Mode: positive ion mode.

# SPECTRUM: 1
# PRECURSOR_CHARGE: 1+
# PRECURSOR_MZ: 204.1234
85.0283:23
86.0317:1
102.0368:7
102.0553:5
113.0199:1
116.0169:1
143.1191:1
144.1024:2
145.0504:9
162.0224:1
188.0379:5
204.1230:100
Composition C9H18NO4+; not identified further. Eluted at 0.3 min.
Possible structures for C9H18NO4 [M+H]+ (probability): Acetylcarnitine, CC(=O)OC(CC(=O)O)C[N+](C)(C)C (0.30); something else (0.70)
Annotated peaks: m/z 204.1230 C9H18NO4+ (precursor); m/z 144.1024 C7H14NO2+; m/z 102.0553 C4H8NO2+; m/z 85.0283 C4H5O2+

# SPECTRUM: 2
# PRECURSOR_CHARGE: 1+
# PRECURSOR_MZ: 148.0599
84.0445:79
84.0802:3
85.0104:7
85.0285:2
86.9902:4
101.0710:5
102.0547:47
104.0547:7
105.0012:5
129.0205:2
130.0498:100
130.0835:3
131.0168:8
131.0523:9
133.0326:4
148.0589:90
[M+H]+ of C5H9NO4: glutamic acid, NC(CCC(=O)O)C(=O)O. Class: Carboxylic acids and derivatives. Eluted at 0.4 min.
Possible structures for C5H9NO4 [M+H]+ (probability): glutamic acid, NC(CCC(=O)O)C(=O)O (0.91); something else (0.09)
Annotated peaks: m/z 148.0589 C5H10NO4+ (precursor); m/z 130.0498 C5H8NO3+; m/z 102.0547 C4H8NO2+; m/z 84.0445 C4H6NO+

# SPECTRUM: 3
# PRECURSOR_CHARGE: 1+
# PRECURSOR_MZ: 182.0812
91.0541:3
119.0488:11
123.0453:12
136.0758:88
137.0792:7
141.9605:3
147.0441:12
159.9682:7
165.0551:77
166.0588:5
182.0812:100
Level 2: Tyrosine | C9H11NO3 | [M+H]+ | NC(Cc1ccc(O)cc1)C(=O)O. (Organic acids and derivatives / Carboxylic acids and derivatives). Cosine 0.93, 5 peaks. Eluted at 0.6 min.
Annotated peaks: m/z 182.0812 C9H12NO3+ (precursor); m/z 165.0551 C9H9O3+; m/z 147.0441 C9H7O2+; m/z 136.0758 C8H10NO+; m/z 119.0488 C8H7O+

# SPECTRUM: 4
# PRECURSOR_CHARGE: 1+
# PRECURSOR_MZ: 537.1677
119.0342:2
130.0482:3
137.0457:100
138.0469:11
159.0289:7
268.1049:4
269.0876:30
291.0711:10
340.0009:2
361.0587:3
Composition C20H25N8O10+; not identified further. Class: Purine nucleosides. Eluted at 0.6 min.
Possible structures for C10H12N4O5 [2M+H]+ (probability): Inosine, O=c1nc[nH]c2c1ncn2C1OC(CO)C(O)C1O (0.30); something else (0.70)
Annotated peaks: m/z 137.0457 C5H5N4O+

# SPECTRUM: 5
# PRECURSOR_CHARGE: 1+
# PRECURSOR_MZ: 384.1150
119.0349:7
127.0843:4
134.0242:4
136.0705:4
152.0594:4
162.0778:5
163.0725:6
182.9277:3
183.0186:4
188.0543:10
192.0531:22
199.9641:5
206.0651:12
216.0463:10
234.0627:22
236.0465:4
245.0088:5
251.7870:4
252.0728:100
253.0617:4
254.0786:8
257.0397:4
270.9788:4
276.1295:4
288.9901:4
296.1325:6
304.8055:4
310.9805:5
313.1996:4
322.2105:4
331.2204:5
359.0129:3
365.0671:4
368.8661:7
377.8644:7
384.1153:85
[M+H]+ of C14H17N5O8: S-N6-succinyladenosine, O=C(O)CC(Nc1ncnc2c1ncn2C1OC(CO)C(O)C1O)C(=O)O. Class: Purine nucleosides. Eluted at 1.4 min.
Possible structures for C14H17N5O8 [M+H]+ (probability): S-N6-succinyladenosine, O=C(O)CC(Nc1ncnc2c1ncn2C1OC(CO)C(O)C1O)C(=O)O (0.96); something else (0.04)
Annotated peaks: m/z 384.1153 C14H18N5O8+ (precursor); m/z 296.1325 C12H18N5O4+; m/z 252.0728 C9H10N5O4+; m/z 216.0463 C3H10N3O8+; m/z 192.0531 C9H8N2O3+•; m/z 188.0543 C7H10NO5+; m/z 162.0778 C7H8N5+; m/z 119.0349 C5H3N4+

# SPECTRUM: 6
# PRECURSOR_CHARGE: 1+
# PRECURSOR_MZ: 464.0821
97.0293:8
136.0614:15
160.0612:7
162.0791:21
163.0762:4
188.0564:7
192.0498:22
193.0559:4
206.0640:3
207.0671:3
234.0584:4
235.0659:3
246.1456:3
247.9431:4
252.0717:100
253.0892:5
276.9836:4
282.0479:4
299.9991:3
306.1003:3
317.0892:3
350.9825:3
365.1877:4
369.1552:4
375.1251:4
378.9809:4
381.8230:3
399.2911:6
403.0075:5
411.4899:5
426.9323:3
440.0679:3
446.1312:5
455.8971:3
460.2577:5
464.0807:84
Tentative: 2-[[9-[(2S,3S,4R,5R)-3,4-dihydroxy-5-(phosphonooxymethyl)oxolan-2-yl]purin-6-yl]amino]butanedioic acid (C14H18N5O11P, [M+H]+), O=C(O)CC(Nc1ncnc2c1ncn2C1OC(COP(=O)(O)O)C(O)C1O)C(=O)O, or a close isomer. (Nucleosides, nucleotides, and analogues > Purine nucleotides). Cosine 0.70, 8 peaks. Eluted at 1.5 min.
Annotated peaks: m/z 464.0807 C14H19N5O11P+ (precursor); m/z 235.0659 C6H11N4O6+; m/z 136.0614 C5H6N5+

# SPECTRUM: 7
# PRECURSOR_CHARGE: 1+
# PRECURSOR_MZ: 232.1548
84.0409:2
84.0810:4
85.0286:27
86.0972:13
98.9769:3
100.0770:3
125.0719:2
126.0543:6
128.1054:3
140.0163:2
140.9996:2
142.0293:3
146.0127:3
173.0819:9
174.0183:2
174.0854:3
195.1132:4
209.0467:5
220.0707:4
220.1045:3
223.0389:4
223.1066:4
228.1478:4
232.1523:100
Composition C11H22NO4+; not identified further. Eluted at 1.7 min.
Annotated peaks: m/z 232.1523 C11H22NO4+ (precursor); m/z 128.1054 C7H14NO+; m/z 126.0543 C6H8NO2+; m/z 86.0972 C5H12N+; m/z 85.0286 C4H5O2+; m/z 84.0810 C5H10N+

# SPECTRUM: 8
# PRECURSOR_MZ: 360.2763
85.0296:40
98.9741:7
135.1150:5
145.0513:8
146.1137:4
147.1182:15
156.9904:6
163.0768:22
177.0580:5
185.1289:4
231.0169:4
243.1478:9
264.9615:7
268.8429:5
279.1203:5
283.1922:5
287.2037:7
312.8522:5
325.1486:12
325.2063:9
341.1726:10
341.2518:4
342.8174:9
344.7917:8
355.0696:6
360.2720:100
Unknown. Eluted at 2.9 min.

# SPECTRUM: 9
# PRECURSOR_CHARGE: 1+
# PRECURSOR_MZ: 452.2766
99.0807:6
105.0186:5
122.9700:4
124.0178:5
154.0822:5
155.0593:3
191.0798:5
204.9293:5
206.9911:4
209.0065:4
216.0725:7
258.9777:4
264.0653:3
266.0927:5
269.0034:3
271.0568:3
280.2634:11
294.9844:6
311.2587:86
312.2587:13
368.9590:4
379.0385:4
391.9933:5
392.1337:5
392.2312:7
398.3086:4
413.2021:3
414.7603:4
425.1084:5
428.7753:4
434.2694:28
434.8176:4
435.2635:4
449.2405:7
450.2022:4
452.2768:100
Level 3: LPE 16:1 | C21H42NO7P | [M+H]+. Eluted at 3.8 min.
Annotated peaks: m/z 452.2768 C21H43NO7P+ (precursor); m/z 311.2587 C19H35O3+; m/z 280.2634 C18H34NO+; m/z 105.0186 C3H5O4+; m/z 99.0807 C6H11O+

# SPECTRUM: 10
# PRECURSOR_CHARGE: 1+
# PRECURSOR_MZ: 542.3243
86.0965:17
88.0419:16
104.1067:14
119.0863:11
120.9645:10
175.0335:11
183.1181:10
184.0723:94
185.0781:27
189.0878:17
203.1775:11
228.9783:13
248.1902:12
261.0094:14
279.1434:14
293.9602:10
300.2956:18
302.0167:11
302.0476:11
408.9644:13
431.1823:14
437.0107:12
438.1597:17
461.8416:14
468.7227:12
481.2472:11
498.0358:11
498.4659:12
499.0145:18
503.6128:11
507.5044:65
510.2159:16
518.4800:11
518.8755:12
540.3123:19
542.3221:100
LPC 20:5, C28H48NO7P, [M+H]+; lysophosphatidylcholine by its class-specific fragments. The chain is known only by its carbons and double bonds. Eluted at 3.8 min.
Annotated peaks: m/z 542.3221 C28H49NO7P+ (precursor); m/z 203.1775 C15H23+; m/z 184.0723 C5H15NO4P+; m/z 119.0863 C9H11+; m/z 104.1067 C5H14NO+; m/z 86.0965 C5H12N+

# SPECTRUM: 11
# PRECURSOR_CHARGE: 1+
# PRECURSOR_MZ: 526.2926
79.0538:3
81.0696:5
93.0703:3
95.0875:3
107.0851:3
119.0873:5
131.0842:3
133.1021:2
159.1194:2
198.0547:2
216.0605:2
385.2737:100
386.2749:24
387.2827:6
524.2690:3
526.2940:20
[M+H]+ of LPE 22:6, C27H44NO7P (rule-based lipid annotation). The chain is known only by its carbons and double bonds. Eluted at 4.0 min.
Annotated peaks: m/z 526.2940 C27H45NO7P+ (precursor); m/z 385.2737 C25H37O3+; m/z 81.0696 C6H9+

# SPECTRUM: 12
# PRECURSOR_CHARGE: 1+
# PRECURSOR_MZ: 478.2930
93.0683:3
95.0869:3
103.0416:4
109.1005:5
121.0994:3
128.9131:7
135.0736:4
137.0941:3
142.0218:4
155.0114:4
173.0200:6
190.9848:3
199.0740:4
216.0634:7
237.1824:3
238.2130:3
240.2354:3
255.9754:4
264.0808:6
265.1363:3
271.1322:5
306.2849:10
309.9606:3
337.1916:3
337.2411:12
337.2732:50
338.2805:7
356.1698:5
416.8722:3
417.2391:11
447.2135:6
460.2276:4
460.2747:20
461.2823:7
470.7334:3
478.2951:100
Fragments are those of a lysophosphatidylethanolamine. Mass fits LPE 18:2, C23H44NO7P, as [M+H]+. Eluted at 4.1 min.
Annotated peaks: m/z 478.2951 C23H45NO7P+ (precursor); m/z 417.2391 C21H38O6P+; m/z 338.2805 C17H41NO3P+; m/z 337.2732 C21H37O3+; m/z 271.1322 C13H22NO3P+•; m/z 237.1824 C15H25O2+; m/z 199.0740 C13H11O2+; m/z 173.0200 C3H10O6P+; m/z 109.1005 C8H13+

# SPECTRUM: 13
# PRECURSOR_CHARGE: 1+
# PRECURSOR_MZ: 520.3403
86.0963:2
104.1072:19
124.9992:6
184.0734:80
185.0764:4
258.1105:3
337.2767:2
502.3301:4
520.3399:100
lysophosphatidylcholine; LPC 18:2; C26H50NO7P; [M+H]+. Eluted at 4.1 min.
Annotated peaks: m/z 520.3399 C26H51NO7P+ (precursor); m/z 502.3301 C26H49NO6P+; m/z 184.0734 C5H15NO4P+; m/z 124.9992 C2H6O4P+; m/z 104.1072 C5H14NO+

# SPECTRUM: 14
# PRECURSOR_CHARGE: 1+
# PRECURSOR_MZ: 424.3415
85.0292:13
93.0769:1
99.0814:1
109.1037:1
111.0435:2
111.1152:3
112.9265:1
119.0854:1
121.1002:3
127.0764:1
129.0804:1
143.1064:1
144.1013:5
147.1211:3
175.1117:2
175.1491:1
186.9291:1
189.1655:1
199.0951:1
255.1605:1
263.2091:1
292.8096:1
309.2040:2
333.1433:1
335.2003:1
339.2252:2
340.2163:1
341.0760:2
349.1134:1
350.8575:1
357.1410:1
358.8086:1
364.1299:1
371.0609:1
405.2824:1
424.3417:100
Composition C25H46NO4+; not identified further. Class: Fatty Acyls. Eluted at 4.5 min.
Annotated peaks: m/z 424.3417 C25H46NO4+ (precursor); m/z 309.2040 C18H29O4+; m/z 199.0951 C10H15O4+; m/z 175.1117 C12H15O+; m/z 144.1013 C7H14NO2+; m/z 143.1064 C8H15O2+; m/z 121.1002 C9H13+; m/z 119.0854 C9H11+; m/z 111.0435 C6H7O2+; m/z 85.0292 C4H5O2+

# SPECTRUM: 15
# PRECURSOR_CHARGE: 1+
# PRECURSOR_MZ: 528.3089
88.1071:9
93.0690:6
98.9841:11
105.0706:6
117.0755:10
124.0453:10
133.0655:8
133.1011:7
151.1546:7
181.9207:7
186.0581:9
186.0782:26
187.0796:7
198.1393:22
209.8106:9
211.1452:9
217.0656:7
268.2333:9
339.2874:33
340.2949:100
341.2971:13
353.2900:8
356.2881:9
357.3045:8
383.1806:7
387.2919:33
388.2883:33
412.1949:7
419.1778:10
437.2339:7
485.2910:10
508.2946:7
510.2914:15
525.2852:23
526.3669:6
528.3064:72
lysophosphatidylethanolamine; LPE 22:5; C27H46NO7P; [M+H]+. Eluted at 4.5 min.
Annotated peaks: m/z 528.3064 C27H47NO7P+ (precursor); m/z 485.2910 C25H44NO6P+•; m/z 339.2874 C21H39O3+; m/z 211.1452 C9H24O3P+; m/z 133.1011 C10H13+; m/z 105.0706 C8H9+; m/z 98.9841 H4O4P+; m/z 93.0690 C7H9+

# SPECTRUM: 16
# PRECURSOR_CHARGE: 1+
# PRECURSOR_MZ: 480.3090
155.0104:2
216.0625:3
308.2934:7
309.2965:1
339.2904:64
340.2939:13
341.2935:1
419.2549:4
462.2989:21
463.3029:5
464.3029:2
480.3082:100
LPE 18:1, C23H46NO7P, [M+H]+; lysophosphatidylethanolamine by its class-specific fragments. Eluted at 4.6 min.
Annotated peaks: m/z 480.3082 C23H47NO7P+ (precursor); m/z 462.2989 C23H45NO6P+; m/z 419.2549 C21H40O6P+; m/z 339.2904 C21H39O3+; m/z 308.2934 C20H38NO+; m/z 216.0625 C5H15NO6P+

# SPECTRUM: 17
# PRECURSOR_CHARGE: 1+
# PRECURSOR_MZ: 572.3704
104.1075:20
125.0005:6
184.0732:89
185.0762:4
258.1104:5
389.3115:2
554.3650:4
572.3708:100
LPC 22:4, C30H54NO7P, [M+H]+; lysophosphatidylcholine by its class-specific fragments. Eluted at 4.8 min.
Annotated peaks: m/z 572.3708 C30H55NO7P+ (precursor); m/z 184.0732 C5H15NO4P+; m/z 125.0005 C2H6O4P+; m/z 104.1075 C5H14NO+

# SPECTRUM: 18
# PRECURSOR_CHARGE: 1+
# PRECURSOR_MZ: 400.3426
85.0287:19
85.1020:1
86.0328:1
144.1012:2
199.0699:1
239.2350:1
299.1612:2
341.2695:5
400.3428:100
Level 3: CAR 16:0 | C23H45NO4 | [M+H]+. Eluted at 4.8 min.
Annotated peaks: m/z 400.3428 C23H46NO4+ (precursor); m/z 341.2695 C20H37O4+; m/z 239.2350 C16H31O+; m/z 144.1012 C7H14NO2+; m/z 85.0287 C4H5O2+

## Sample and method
Source: Mus musculus
MS platform: maXis
Sample: health: autism spectrum disorder model
Title: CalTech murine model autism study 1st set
